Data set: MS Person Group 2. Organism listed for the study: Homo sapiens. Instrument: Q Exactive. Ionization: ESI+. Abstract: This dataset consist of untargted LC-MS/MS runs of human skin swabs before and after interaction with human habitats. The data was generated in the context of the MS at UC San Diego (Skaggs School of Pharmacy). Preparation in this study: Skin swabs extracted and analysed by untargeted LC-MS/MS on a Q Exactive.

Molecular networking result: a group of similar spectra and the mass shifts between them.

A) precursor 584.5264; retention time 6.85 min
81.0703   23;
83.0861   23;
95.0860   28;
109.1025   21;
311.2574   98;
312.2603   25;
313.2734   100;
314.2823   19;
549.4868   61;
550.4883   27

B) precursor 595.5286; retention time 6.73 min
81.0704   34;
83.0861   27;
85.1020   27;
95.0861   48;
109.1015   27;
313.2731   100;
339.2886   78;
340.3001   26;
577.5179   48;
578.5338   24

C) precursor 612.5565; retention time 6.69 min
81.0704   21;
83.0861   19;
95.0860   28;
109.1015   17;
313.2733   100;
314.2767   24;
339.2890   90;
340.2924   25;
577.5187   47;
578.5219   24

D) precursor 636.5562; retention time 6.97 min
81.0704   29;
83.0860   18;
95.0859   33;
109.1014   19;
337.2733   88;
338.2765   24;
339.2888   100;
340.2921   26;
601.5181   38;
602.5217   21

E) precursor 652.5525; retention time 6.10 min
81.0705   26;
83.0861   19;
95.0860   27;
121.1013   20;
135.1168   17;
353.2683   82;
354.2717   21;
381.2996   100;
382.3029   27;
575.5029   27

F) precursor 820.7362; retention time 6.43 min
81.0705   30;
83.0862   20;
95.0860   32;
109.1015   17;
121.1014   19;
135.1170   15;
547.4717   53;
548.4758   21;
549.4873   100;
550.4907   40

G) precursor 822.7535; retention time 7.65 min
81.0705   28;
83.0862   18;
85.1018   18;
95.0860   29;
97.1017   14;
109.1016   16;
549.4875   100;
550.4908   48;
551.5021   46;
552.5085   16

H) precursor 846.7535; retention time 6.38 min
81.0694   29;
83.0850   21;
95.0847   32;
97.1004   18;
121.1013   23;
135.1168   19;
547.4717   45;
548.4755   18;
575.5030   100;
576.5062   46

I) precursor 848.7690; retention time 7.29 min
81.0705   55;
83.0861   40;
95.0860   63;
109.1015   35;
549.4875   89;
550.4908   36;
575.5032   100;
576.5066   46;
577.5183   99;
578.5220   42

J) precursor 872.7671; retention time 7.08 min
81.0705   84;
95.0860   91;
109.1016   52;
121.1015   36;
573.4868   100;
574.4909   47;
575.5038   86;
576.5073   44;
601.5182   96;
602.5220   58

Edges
C to I: +236.2125, +C16H28O
E to I: +196.2165, +C14H28
H to I: +2.0155, +H2
F to I: +28.0328, +C2H4
G to I: +26.0155, +C2H2
I to J: +23.9981, +C2
A to C: +28.0301, +C2H4
C to D: +23.9996, +C2
B to C: +17.0279, +H3N

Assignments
I: [M+NH4]+ of TG 50:2, C53H98O6 (rule-based lipid annotation). Only the total of carbons and double bonds is known.
C: [M+NH4]+ of DG 16:0_18:1, C37H70O5 (rule-based lipid annotation). Chain lengths come from the fragments; sn-positions and double-bond positions are open.
E: Likely formula C39H70O6 ([M+NH4]+, ion C39H74NO6+). Class: Glycerolipids.
H: [M+NH4]+ of TG 50:3, C53H96O6 (rule-based lipid annotation). Only the total of carbons and double bonds is known.
F: Lipid: TG 48:2 (C51H94O6, [M+NH4]+). Sum composition; the individual chains are not resolved.
G: [M+NH4]+ of TG 48:1, C51H96O6 (rule-based lipid annotation).
J: Lipid: TG 52:4 (C55H98O6, [M+NH4]+). Only the total of carbons and double bonds is known.
A: Level 3: DG 16:0_16:1 | C35H66O5 | [M+NH4]+.
D: Fragments are those of a diacylglycerol. Mass fits DG 18:1_18:2, C39H70O5, as [M+NH4]+.
B: Likely formula C37H70O5 ([M+H]+, ion C37H71O5+). Class: Glycerolipids.
